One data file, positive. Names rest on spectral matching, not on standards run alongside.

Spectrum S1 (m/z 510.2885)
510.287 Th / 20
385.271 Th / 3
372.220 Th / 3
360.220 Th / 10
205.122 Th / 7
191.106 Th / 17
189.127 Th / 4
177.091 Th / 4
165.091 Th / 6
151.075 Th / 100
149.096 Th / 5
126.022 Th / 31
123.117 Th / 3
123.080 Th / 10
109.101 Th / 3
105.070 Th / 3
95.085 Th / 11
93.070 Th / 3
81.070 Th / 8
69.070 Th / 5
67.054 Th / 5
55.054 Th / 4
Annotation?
Fragments: 360.220 C18H34NO4S+, 191.106 C12H15O2+, 151.075 C9H11O2+, 126.022 C2H8NO3S+, 123.080 C8H11O+, 95.085 C7H11+. Ion formula probably C27H44NO6S+. RT 447 s.

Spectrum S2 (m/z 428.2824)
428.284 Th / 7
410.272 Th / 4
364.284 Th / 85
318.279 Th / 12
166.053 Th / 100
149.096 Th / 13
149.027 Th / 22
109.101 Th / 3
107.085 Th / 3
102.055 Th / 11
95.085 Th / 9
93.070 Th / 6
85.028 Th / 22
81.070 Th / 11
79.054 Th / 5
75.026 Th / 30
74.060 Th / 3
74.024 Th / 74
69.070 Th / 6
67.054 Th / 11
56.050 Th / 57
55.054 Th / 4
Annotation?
Fragments: 364.284 C22H38NO3+, 166.053 C5H12NO3S+, 74.024 C2H4NO2+, 56.050 C3H6N+. Ion C23H42NO4S+, likely [M+H]+ of C23H41NO4S; structure open. Likely class: Carboxylic acids and derivatives. RT 454 s.

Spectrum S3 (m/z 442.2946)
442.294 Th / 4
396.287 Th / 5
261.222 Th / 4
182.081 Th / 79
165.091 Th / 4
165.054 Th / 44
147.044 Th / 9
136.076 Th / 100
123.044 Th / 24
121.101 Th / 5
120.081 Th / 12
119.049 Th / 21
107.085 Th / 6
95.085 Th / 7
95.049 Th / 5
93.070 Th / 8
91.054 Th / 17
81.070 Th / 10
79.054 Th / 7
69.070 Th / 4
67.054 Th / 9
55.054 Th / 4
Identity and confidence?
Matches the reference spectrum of FA 18:3 amide of tyrosine: C27H39NO4, ion [M+H]+. RT 455 s.

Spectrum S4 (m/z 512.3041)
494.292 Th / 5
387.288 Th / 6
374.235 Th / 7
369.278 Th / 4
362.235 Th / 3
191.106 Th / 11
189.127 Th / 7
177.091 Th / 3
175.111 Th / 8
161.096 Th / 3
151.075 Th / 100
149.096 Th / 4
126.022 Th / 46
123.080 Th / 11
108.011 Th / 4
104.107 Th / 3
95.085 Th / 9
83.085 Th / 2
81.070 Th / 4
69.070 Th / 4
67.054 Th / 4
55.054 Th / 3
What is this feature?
Fragment formulas: 191.106 C12H15O2+, 175.111 C12H15O+, 151.075 C9H11O2+, 126.022 C2H8NO3S+, 123.080 C8H11O+, 95.085 C7H11+. Ion C27H46NO6S+, likely [M+H]+ of C27H45NO6S; structure open. RT 467 s.
Chance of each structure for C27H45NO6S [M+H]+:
0.13 Cc1c(O)cc2c(c1C)OC(C)(CCCC(C)CCCC(C)CCC(=O)NCCS(=O)(=O)O)CC2 (in silico)
0.87 other

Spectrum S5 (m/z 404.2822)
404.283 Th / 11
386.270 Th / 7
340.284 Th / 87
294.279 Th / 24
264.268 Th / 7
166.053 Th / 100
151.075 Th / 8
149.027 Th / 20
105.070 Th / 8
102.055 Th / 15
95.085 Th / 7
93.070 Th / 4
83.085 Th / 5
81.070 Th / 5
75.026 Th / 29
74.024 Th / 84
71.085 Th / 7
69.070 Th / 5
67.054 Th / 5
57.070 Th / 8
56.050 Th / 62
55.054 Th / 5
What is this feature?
Ion C21H42NO4S+, likely [M+H]+ of C21H41NO4S; structure open. RT 468 s.
Chance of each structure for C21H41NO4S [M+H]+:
0.16 2-(hexadecanoylamino)-4-methylsulfinylbutanoic acid, CCCCCCCCCCCCCCCC(=O)NC(CCS(C)=O)C(=O)O (in silico)
0.84 other

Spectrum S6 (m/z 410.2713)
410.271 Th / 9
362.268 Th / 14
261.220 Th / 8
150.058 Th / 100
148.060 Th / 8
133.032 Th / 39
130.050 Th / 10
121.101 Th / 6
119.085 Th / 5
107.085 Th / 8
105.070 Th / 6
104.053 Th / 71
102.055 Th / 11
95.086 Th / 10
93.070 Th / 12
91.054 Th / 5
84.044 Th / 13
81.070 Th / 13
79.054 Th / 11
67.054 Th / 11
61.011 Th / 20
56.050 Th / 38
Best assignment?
Ion C23H40NO3S+, likely [M+H]+ of C23H39NO3S; structure open. RT 479 s.

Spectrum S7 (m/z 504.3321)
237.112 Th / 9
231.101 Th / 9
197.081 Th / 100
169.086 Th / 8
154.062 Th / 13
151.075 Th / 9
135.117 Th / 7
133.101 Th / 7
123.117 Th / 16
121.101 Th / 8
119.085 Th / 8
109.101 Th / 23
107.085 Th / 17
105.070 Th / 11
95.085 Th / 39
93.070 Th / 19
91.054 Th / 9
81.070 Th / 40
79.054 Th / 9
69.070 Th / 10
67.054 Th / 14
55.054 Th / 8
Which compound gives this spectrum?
Ion formula probably C29H46NO6+. RT 499 s.

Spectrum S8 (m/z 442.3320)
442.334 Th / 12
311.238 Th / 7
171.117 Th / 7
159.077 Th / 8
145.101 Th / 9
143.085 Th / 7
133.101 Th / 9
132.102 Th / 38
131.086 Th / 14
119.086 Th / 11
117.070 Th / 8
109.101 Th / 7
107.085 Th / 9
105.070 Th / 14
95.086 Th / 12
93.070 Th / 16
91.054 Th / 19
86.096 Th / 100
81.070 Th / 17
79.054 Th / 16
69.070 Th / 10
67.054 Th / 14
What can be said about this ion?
Peaks explained: 132.102 C6H14NO2+, 86.096 C5H12N+. Ion C28H44NO3+, likely [M+H]+ of C28H43NO3; structure open. RT 505 s.

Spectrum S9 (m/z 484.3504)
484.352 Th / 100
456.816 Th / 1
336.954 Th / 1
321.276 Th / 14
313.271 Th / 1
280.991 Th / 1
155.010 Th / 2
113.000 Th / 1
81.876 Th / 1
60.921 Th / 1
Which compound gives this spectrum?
No confident match or formula. RT 530 s.

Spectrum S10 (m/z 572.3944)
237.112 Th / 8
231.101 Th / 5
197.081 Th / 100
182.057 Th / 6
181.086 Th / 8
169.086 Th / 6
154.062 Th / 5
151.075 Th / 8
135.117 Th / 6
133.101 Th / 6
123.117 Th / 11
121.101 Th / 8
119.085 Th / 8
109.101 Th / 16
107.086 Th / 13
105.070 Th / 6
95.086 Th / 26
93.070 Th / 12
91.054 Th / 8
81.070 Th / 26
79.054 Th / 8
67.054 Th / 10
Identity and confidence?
Peaks explained: 197.081 C10H13O4+, 81.070 C6H9+. Ion C34H54NO6+, likely [M+NH4]+ of C34H50O6; structure open. RT 540 s.

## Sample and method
Species: Mus musculus
Mass spectrometer: Q Exactive
Study: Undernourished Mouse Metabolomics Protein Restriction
